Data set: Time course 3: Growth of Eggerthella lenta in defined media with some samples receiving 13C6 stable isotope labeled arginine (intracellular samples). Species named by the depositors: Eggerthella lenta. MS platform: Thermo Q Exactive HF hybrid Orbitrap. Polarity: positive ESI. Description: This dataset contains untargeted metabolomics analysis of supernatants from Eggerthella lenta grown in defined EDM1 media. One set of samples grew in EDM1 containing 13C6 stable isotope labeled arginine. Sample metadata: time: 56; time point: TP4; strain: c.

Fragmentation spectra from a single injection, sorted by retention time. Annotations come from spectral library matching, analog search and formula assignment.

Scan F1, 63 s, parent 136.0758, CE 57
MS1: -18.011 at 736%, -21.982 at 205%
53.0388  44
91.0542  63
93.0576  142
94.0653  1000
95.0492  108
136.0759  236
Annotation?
The ion is C8H10NO+.
Peak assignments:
- 53.0388 = C4H5+ (loss of C4H5NO)
- 91.0542 = C7H7+ (loss of CH3NO)
- 93.0576 = C6H7N+•
- 94.0653 = C6H8N+ (loss of C2H2O)
- 95.0492 = C6H7O+ (loss of C2H3N)
- 136.0759 = C8H10NO+ (precursor)

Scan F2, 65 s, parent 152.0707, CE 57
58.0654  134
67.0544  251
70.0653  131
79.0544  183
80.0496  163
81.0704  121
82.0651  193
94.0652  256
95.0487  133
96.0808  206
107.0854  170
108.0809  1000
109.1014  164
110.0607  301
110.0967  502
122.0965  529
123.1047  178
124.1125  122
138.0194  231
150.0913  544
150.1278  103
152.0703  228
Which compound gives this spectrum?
The ion is C8H10NO2+.
Peak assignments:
- 67.0544 = C5H7+ (loss of C3H3NO2)
- 70.0653 = C4H8N+ (loss of C4H2O2)
- 79.0544 = C6H7+ (loss of C2H3NO2)
- 80.0496 = C5H6N+ (loss of C3H4O2)
- 81.0704 = C6H9+ (loss of C2HNO2)
- 82.0651 = C5H8N+ (loss of C3H2O2)
- 94.0652 = C6H8N+ (loss of C2H2O2)
- 95.0487 = C6H7O+ (loss of C2H3NO)
- 96.0808 = C6H10N+ (loss of C2O2)
- 108.0809 = C7H10N+ (loss of CO2)
- 110.0607 = C6H8NO+ (loss of C2H2O)
- 152.0703 = C8H10NO2+ (precursor)
Possible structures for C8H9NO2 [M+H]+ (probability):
- Acetaminophen, CC(=O)Nc1ccc(O)cc1: 6%
- 4-(Methylamino)benzoic acid, CNc1ccc(C(=O)O)cc1: 4%
- other: 90%

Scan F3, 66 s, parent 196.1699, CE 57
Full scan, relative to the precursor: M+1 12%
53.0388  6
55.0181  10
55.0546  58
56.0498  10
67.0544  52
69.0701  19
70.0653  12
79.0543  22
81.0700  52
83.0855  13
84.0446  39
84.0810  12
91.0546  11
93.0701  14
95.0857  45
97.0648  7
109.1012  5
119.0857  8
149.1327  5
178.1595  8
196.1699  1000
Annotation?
Likely formula C12H21NO ([M+H]+, ion C12H22NO+).
Peak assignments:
- 53.0388 = C4H5+
- 55.0181 = C3H3O+
- 55.0546 = C4H7+
- 56.0498 = C3H6N+
- 67.0544 = C5H7+
- 69.0701 = C5H9+
- 70.0653 = C4H8N+
- 79.0543 = C6H7+
- 81.0700 = C6H9+
- 83.0855 = C6H11+
- 84.0446 = C4H6NO+
- 84.0810 = C5H10N+
- 91.0546 = C7H7+
- 93.0701 = C7H9+
- 95.0857 = C7H11+
- 97.0648 = C6H9O+ (loss of C6H13N)
- 109.1012 = C8H13+ (loss of C4H9NO)
- 119.0857 = C9H11+ (loss of C3H11NO)
- 149.1327 = C11H17+ (loss of CH5NO)
- 178.1595 = C12H20N+ (loss of H2O)
- 196.1699 = C12H22NO+ (precursor)
Possible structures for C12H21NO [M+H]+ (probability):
- 5-[(E)-oct-1-enyl]pyrrolidin-2-one, CCCCCCC=CC1CCC(=O)N1: 16%
- other: 84%

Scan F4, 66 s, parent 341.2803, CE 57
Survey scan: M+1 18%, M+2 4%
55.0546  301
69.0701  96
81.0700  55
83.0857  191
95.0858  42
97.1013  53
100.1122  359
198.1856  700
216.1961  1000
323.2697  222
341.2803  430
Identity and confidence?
Level 2: CUDA (internal standard) | C19H36N2O3 | [M+H]+ | O=C(O)CCCCCCCCCCCNC(=O)NC1CCCCC1 Chain isomers are possible.
Peak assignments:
- 55.0546 = C4H7+
- 69.0701 = C5H9+
- 81.0700 = C6H9+
- 83.0857 = C6H11+
- 95.0858 = C7H11+
- 97.1013 = C7H13+
- 100.1122 = C6H14N+
- 198.1856 = C12H24NO+
- 216.1961 = C12H26NO2+
- 323.2697 = C19H35N2O2+ (loss of H2O)
- 341.2803 = C19H37N2O3+ (precursor)

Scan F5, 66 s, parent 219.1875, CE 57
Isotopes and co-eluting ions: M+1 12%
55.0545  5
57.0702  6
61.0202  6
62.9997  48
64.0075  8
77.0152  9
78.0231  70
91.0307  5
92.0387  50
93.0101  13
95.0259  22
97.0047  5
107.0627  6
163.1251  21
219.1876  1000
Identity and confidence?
[M+H]+, C12H27OP, CCCCP(=O)(CCCC)CCCC, Tributylphosphine oxide [level 2].
Peak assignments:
- 62.9997 = CH4OP+
- 77.0152 = C2H6OP+
- 91.0307 = C3H8OP+
- 107.0627 = C4H12OP+
- 163.1251 = C8H20OP+ (loss of C4H8)
- 219.1876 = C12H28OP+ (precursor)

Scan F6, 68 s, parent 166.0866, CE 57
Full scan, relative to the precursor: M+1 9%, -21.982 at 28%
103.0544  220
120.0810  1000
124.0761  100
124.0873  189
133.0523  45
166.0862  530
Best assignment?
Tentative: Phenylalanine (C9H11NO2, [M+H]+), NC(Cc1ccccc1)C(=O)O, or a close isomer.
Peak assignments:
- 103.0544 = C8H7+ (loss of CH5NO2)
- 120.0810 = C8H10N+ (loss of CH2O2)
- 166.0862 = C9H12NO2+ (precursor)

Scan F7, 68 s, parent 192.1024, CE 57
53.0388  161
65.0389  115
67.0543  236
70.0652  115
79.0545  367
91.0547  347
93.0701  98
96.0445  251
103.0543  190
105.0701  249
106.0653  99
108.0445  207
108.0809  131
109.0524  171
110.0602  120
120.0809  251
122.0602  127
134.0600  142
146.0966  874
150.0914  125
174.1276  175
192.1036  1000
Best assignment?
The ion is C11H14NO2+.
Peak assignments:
- 53.0388 = C4H5+
- 65.0389 = C5H5+
- 67.0543 = C5H7+
- 70.0652 = C4H8N+
- 79.0545 = C6H7+
- 91.0547 = C7H7+
- 93.0701 = C7H9+ (loss of C4H5NO2)
- 96.0445 = C5H6NO+ (loss of C6H8O)
- 103.0543 = C8H7+ (loss of C3H7NO2)
- 105.0701 = C8H9+ (loss of C3H5NO2)
- 106.0653 = C7H8N+ (loss of C4H6O2)
- 108.0445 = C6H6NO+ (loss of C5H8O)
- 108.0809 = C7H10N+ (loss of C4H4O2)
- 109.0524 = C6H7NO+•
- 110.0602 = C6H8NO+ (loss of C5H6O)
- 120.0809 = C8H10N+ (loss of C3H4O2)
- 122.0602 = C7H8NO+ (loss of C4H6O)
- 134.0600 = C8H8NO+ (loss of C3H6O)
- 146.0966 = C10H12N+ (loss of CH2O2)
- 150.0914 = C9H12NO+ (loss of C2H2O)
- 192.1036 = C11H14NO2+ (precursor)

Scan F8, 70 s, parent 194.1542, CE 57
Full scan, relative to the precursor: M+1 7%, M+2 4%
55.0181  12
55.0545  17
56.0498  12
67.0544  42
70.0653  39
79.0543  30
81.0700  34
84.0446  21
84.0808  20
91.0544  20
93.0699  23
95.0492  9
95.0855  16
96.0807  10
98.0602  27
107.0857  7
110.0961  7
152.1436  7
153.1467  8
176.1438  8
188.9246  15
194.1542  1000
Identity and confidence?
Likely formula C12H19NO ([M+H]+, ion C12H20NO+).
Peak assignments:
- 55.0181 = C3H3O+
- 55.0545 = C4H7+
- 56.0498 = C3H6N+
- 67.0544 = C5H7+
- 70.0653 = C4H8N+
- 79.0543 = C6H7+
- 81.0700 = C6H9+
- 84.0446 = C4H6NO+
- 84.0808 = C5H10N+
- 91.0544 = C7H7+
- 93.0699 = C7H9+
- 95.0492 = C6H7O+ (loss of C6H13N)
- 95.0855 = C7H11+ (loss of C5H9NO)
- 96.0807 = C6H10N+ (loss of C6H10O)
- 98.0602 = C5H8NO+ (loss of C7H12)
- 107.0857 = C8H11+ (loss of C4H9NO)
- 110.0961 = C7H12N+ (loss of C5H8O)
- 152.1436 = C10H18N+ (loss of C2H2O)
- 176.1438 = C12H18N+ (loss of H2O)
- 194.1542 = C12H20NO+ (precursor)
Possible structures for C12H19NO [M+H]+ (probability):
- 1-azatricyclo[7.3.1.05,13]tridecan-2-one, O=C1CCC2CCCC3CCCN1C32: 15%
- 4-methyl-9-azatricyclo[7.3.0.03,5]dodecan-8-one, CC1C2CCC(=O)N3CCCC3CC12: 6%
- C=CCC1CCCC(=O)N2CCCC12: 5%
- other: 74%
